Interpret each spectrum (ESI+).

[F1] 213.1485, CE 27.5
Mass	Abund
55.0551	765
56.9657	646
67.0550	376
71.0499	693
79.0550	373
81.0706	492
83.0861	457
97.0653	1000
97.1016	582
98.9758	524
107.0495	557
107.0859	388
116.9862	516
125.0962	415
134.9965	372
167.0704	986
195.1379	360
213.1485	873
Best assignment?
The ion is C12H21O3+. Estimated probability 1.00.
Peaks:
  213.1485 C12H21O3+ precursor
  195.1379 C12H19O2+ (loss of H2O)
  125.0962 C8H13O+ (loss of C4H8O2)
  107.0859 C8H11+ (loss of C4H10O3)
  107.0495 C7H7O+ (loss of C5H14O2)
  97.1016 C7H13+ (loss of C5H8O3)
  97.0653 C6H9O+ (loss of C6H12O2)
  83.0861 C6H11+ (loss of C6H10O3)
  81.0706 C6H9+ (loss of C6H12O3)
  79.0550 C6H7+ (loss of C6H14O3)
  71.0499 C4H7O+ (loss of C8H14O2)
  67.0550 C5H7+ (loss of C7H14O3)
  55.0551 C4H7+ (loss of C8H14O3)

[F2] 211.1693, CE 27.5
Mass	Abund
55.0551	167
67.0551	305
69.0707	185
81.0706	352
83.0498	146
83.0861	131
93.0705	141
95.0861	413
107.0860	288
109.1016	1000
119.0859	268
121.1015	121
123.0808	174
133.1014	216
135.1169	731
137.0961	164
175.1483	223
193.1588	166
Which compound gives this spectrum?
The ion is C13H23O2+. Estimated probability 1.00.
Peaks:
  193.1588 C13H21O+ (loss of H2O)
  175.1483 C13H19+ (loss of 2 H2O)
  137.0961 C9H13O+ (loss of C4H10O)
  135.1169 C10H15+ (loss of C3H8O2)
  133.1014 C10H13+ (loss of C3H10O2)
  123.0808 C8H11O+ (loss of C5H12O)
  121.1015 C9H13+ (loss of C4H10O2)
  109.1016 C8H13+ (loss of C5H10O2)
  107.0860 C8H11+ (loss of C5H12O2)
  95.0861 C7H11+ (loss of C6H12O2)
  93.0705 C7H9+ (loss of C6H14O2)
  83.0861 C6H11+ (loss of C7H12O2)
  83.0498 C5H7O+ (loss of C8H16O)
  81.0706 C6H9+ (loss of C7H14O2)
  69.0707 C5H9+ (loss of C8H14O2)
  67.0551 C5H7+ (loss of C8H16O2)
  55.0551 C4H7+ (loss of C9H16O2)

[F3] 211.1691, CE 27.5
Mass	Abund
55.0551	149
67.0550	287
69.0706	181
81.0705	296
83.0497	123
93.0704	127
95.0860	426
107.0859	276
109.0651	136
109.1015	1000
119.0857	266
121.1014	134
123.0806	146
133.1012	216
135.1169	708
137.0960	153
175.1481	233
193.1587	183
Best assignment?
The ion is C13H23O2+. Estimated probability 1.00.
Peaks:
  193.1587 C13H21O+ (loss of H2O)
  175.1481 C13H19+ (loss of 2 H2O)
  137.0960 C9H13O+ (loss of C4H10O)
  135.1169 C10H15+ (loss of C3H8O2)
  133.1012 C10H13+ (loss of C3H10O2)
  123.0806 C8H11O+ (loss of C5H12O)
  121.1014 C9H13+ (loss of C4H10O2)
  109.1015 C8H13+ (loss of C5H10O2)
  109.0651 C7H9O+ (loss of C6H14O)
  107.0859 C8H11+ (loss of C5H12O2)
  95.0860 C7H11+ (loss of C6H12O2)
  93.0704 C7H9+ (loss of C6H14O2)
  83.0497 C5H7O+ (loss of C8H16O)
  81.0705 C6H9+ (loss of C7H14O2)
  69.0706 C5H9+ (loss of C8H14O2)
  67.0550 C5H7+ (loss of C8H16O2)
  55.0551 C4H7+ (loss of C9H16O2)

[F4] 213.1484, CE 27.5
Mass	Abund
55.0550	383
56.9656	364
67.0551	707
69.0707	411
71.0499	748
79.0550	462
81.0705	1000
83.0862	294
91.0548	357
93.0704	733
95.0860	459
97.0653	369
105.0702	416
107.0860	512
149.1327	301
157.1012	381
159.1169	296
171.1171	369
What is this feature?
The ion is C12H21O3+. Estimated probability 1.00.
Peaks:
  159.1169 C12H15+ (loss of 3 H2O)
  149.1327 C11H17+ (loss of CH2O2 + H2O)
  107.0860 C8H11+ (loss of C4H10O3)
  105.0702 C8H9+ (loss of C4H12O3)
  97.0653 C6H9O+ (loss of C6H12O2)
  95.0860 C7H11+ (loss of C5H10O3)
  93.0704 C7H9+ (loss of C5H12O3)
  91.0548 C7H7+ (loss of C5H14O3)
  83.0862 C6H11+ (loss of C6H10O3)
  81.0705 C6H9+ (loss of C6H12O3)
  79.0550 C6H7+ (loss of C6H14O3)
  71.0499 C4H7O+ (loss of C8H14O2)
  69.0707 C5H9+ (loss of C7H12O3)
  67.0551 C5H7+ (loss of C7H14O3)
  55.0550 C4H7+ (loss of C8H14O3)

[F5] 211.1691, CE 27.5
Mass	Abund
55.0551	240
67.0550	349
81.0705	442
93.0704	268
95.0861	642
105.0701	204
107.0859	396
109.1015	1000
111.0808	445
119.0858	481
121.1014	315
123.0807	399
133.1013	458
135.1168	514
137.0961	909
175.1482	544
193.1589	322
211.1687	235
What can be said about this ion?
The ion is C13H23O2+. Estimated probability 1.00.
Peaks:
  211.1687 C13H23O2+ precursor
  193.1589 C13H21O+ (loss of H2O)
  175.1482 C13H19+ (loss of 2 H2O)
  137.0961 C9H13O+ (loss of C4H10O)
  135.1168 C10H15+ (loss of C3H8O2)
  133.1013 C10H13+ (loss of C3H10O2)
  123.0807 C8H11O+ (loss of C5H12O)
  121.1014 C9H13+ (loss of C4H10O2)
  111.0808 C7H11O+ (loss of C6H12O)
  109.1015 C8H13+ (loss of C5H10O2)
  107.0859 C8H11+ (loss of C5H12O2)
  105.0701 C8H9+ (loss of C5H14O2)
  95.0861 C7H11+ (loss of C6H12O2)
  93.0704 C7H9+ (loss of C6H14O2)
  81.0705 C6H9+ (loss of C7H14O2)
  67.0550 C5H7+ (loss of C8H16O2)
  55.0551 C4H7+ (loss of C9H16O2)

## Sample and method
Study organism: Taraxacum mongolicum
MS platform: Q Exactive
Study: Reference metabolome of Taraxacum mongolicum, several tissues, redundant spectra removed
